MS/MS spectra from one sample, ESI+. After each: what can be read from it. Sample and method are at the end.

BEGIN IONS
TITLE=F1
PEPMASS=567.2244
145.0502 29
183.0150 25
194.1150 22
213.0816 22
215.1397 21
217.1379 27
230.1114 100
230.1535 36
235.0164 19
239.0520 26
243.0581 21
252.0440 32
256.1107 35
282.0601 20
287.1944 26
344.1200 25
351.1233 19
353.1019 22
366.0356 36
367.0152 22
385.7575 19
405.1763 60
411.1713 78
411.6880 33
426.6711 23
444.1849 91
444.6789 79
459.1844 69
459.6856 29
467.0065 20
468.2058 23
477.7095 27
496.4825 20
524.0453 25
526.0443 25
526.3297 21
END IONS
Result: Unknown. Elutes at 3.8 min.

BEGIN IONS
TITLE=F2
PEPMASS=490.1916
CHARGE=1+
145.0518 4
161.0714 3
166.0873 28
178.0876 13
228.1025 2
244.0961 17 C14H14NO3+
245.0973 3
246.1116 6 C14H16NO3+
264.1224 33 C14H18NO4+
265.1269 4
274.1038 2
282.1347 6 C14H20NO5+
292.1178 53 C15H18NO5+
293.1182 9
310.1287 100 C15H20NO6+
311.1337 14
472.1786 2
END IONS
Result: Ion C21H32NO12+, likely [M+H]+ of C21H31NO12; structure open. Likely class: Carboxylic acids and derivatives. Confidence 0.98. Elutes at 0.4 min.
Candidates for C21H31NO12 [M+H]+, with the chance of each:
O=C(O)C(Cc1ccccc1)NCC1(O)OCC(O)C(OC2OC(CO)C(O)C(O)C2O)C1O: 24%
O=C(O)C(Cc1ccccc1)NCC1(O)OC(CO)C(OC2OC(CO)C(O)C(O)C2O)C1O (in silico): 6%
none of these: 70%

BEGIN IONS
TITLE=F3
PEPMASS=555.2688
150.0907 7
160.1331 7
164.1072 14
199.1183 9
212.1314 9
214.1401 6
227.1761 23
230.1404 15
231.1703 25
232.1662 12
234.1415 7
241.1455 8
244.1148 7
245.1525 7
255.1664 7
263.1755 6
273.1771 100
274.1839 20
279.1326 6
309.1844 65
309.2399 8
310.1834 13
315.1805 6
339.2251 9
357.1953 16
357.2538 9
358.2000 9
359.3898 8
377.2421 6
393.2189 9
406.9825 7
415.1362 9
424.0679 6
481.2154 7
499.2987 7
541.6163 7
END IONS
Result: Unknown. Elutes at 2.9 min.

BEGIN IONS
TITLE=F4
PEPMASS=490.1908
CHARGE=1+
145.0517 4
161.0698 3
166.0869 26 C9H12NO2+
167.0927 2
178.0868 15 C10H12NO2+
198.0905 4
244.0965 19 C14H14NO3+
245.0973 3
246.1121 5 C14H16NO3+
264.1228 31 C14H18NO4+
265.1250 6
282.1311 5
292.1174 53 C15H18NO5+
293.1205 7
310.1280 100 C15H20NO6+
311.1302 14
312.1371 2
472.1736 2
END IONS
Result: Ion C21H32NO12+, likely [M+H]+ of C21H31NO12; structure open. Likely class: Carboxylic acids and derivatives. Confidence 0.98. Elutes at 0.4 min.
Candidates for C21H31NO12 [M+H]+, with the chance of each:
O=C(O)C(Cc1ccccc1)NCC1(O)OCC(O)C(OC2OC(CO)C(O)C(O)C2O)C1O: 24%
O=C(O)C(Cc1ccccc1)NCC1(O)OC(CO)C(OC2OC(CO)C(O)C(O)C2O)C1O (in silico): 6%
none of these: 70%

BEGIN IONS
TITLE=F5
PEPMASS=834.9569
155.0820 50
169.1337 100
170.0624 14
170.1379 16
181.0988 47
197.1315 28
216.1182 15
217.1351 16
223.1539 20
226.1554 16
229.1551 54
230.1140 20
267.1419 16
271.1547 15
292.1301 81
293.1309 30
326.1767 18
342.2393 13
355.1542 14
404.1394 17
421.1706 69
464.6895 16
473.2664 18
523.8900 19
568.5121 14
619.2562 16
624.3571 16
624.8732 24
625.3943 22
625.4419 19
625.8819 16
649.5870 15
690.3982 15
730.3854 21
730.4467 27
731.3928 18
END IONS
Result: Unknown. Elutes at 4.6 min.

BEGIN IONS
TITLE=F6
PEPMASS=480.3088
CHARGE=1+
144.8725 8
153.0275 12
155.0670 8
173.9743 9
175.1469 8 C13H19+
194.9523 8
210.8413 7
218.8677 7
231.0037 9
236.8427 8
245.0935 7 C11H18O4P+
263.8786 9
265.2809 8
265.8950 7
274.8044 7
290.8082 7
290.9189 8
295.0699 12
300.8540 8
307.1083 8
308.8036 9
325.1439 8
339.2877 100 C21H39O3+
340.2910 24
341.8531 7
342.0930 9
343.1999 11
358.8540 10
381.1033 8
413.1659 7
415.1475 9
416.9622 8
426.7578 7
431.8481 10
444.1443 11
460.8011 9
END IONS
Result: LPE 18:1, C23H46NO7P, [M+H]+; lysophosphatidylethanolamine by its class-specific fragments. Elutes at 8.2 min.

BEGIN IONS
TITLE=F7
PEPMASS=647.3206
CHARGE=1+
146.0577 11
157.0999 16
159.1017 11 C8H15O3+
170.9731 8
173.0047 7
180.8944 7
183.1499 100 C10H19N2O+
183.2085 8
184.1523 9
188.0702 45 C11H10NO2+
198.0950 9 C10H16NOS+
201.1205 7
202.8273 7
205.0998 67
206.1036 9
209.0108 7 C6H9O6S+
211.1464 88
212.1527 18
233.0940 32
234.1137 12 C13H16NO3+
278.9877 10
310.7148 8
318.1763 34
319.1885 7
351.1461 8
415.2303 46
415.2926 7
416.2367 22
416.2893 11
448.7189 7
459.6602 7
463.1904 7
473.7621 9
477.7338 7
482.1820 9
623.8862 7
END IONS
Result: Ion C31H47N6O7S+, likely [M+H]+ of C31H46N6O7S; structure open. Confidence 0.93. Elutes at 4.4 min.

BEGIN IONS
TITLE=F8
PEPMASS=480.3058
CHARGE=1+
149.1323 4
150.0698 6
156.1144 4
165.1641 5 C12H21+
179.0731 4
184.0099 4
199.9025 4
200.0027 4
208.1088 4
216.7977 4
247.2468 6
254.9533 6
260.1498 4
265.2480 9
269.9109 4
269.9749 4
273.9383 4
289.8128 4
292.2313 4
295.8802 4
308.2975 4
309.2940 4
315.3779 4
323.2170 4
326.2892 4
339.2878 100 C21H39O3+
339.3443 11
340.2984 27
341.3173 3
342.8834 3
345.3654 5
350.9742 4
352.0503 4
371.9155 3
381.3271 3
399.0866 3
END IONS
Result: [M+H]+ of LPE 18:1, C23H46NO7P (rule-based lipid annotation). Double-bond position and branching are not determined. Elutes at 8.1 min.

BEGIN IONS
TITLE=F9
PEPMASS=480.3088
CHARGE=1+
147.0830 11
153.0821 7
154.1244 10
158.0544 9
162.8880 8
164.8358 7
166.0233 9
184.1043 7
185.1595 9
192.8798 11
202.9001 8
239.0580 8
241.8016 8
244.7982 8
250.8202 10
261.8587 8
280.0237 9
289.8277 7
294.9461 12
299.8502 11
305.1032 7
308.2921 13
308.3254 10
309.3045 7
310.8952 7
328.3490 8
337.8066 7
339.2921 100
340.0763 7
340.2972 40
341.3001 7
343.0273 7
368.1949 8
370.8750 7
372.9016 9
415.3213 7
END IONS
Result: Level 3: LPE 18:1 | C23H46NO7P | [M+H]+. Elutes at 8.3 min.

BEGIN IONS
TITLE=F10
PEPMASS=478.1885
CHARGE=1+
203.0508 9
218.1230 3
236.1279 3
245.0748 3
275.0719 3
305.0848 100
306.0895 11
307.0835 3
329.0876 5
329.1191 3
330.1146 3
335.0942 7 C11H20NaO10+
346.1188 3
347.1010 5
363.1107 16
364.1230 20
365.1044 7 C12H22NaO11+
365.1429 4
398.1846 2
416.1886 8 C17H31NNaO9+ loss of CH2O3
434.1990 15 C17H33NNaO10+ loss of CO2
434.2915 3
435.1990 3
460.1881 5
478.1889 47 precursor
END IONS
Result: Ion C18H33NNaO12+, likely [M+Na]+ of C18H33NO12; structure open. Confidence 0.95. Elutes at 0.4 min.

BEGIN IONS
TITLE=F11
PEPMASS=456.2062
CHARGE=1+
145.0506 3
161.0697 5
164.1093 4
210.1128 19 C11H16NO3+
212.1281 10 C11H18NO3+
220.0819 3
230.1390 50 C11H20NO4+
231.1418 6
240.1237 2
248.1489 10 C11H22NO5+
258.1328 57 C12H20NO5+
259.1373 8
276.1437 100 C12H22NO6+
277.1475 10
392.1921 3
438.1914 2
END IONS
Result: Ion C18H34NO12+, likely [M+H]+ of C18H33NO12; structure open. Confidence 0.99. Elutes at 0.4 min.
Candidates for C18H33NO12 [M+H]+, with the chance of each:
CC(C)CC(NCC1(O)OCC(O)C(OC2OC(CO)C(O)C(O)C2O)C1O)C(=O)O: 10%
none of these: 90%

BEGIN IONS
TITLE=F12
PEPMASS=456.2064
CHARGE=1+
145.0506 6
164.1069 4 C10H14NO+
168.1048 3
174.0931 2
176.0667 4
186.0460 2
198.1071 2
210.0519 3
210.1138 22
211.0699 2
212.1282 14 C11H18NO3+
218.0906 2
220.0820 3
226.0093 2
226.0401 3
230.1397 47 C11H20NO4+
231.1413 4
245.0504 3
248.1487 13 C11H22NO5+
258.1335 57 C12H20NO5+
259.1407 5
260.1383 2
263.0561 2
265.0149 3
265.0468 3
276.1435 100 C12H22NO6+
277.1510 11
285.1678 3
305.1095 2
338.1456 2
383.6910 2
END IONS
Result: Ion C18H34NO12+, likely [M+H]+ of C18H33NO12; structure open. Confidence 0.96. Elutes at 0.3 min.
Candidates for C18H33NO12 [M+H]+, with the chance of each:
CC(C)CC(NCC1(O)OCC(O)C(OC2OC(CO)C(O)C(O)C2O)C1O)C(=O)O: 10%
none of these: 90%

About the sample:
Organism: Pseudomonas psychrophila
Study design: Pseudomonas psychrophila JB418 was grown on 10% cheese curd agar and extracted with acetonitrile for LC-MS/MS. Individual biological replicates, a pooled replicate, medium controls and solvent blanks were analysed.
Method: Bruker compact qTOF, 90% methanol
Strain: JB418
Medium: 10% cheese curd agar
Extract: acetonitrile
Dataset: 20200311 Pseudomonas psychrophila sp JB418 MS2
Tags: Pseudomonas psychrophila
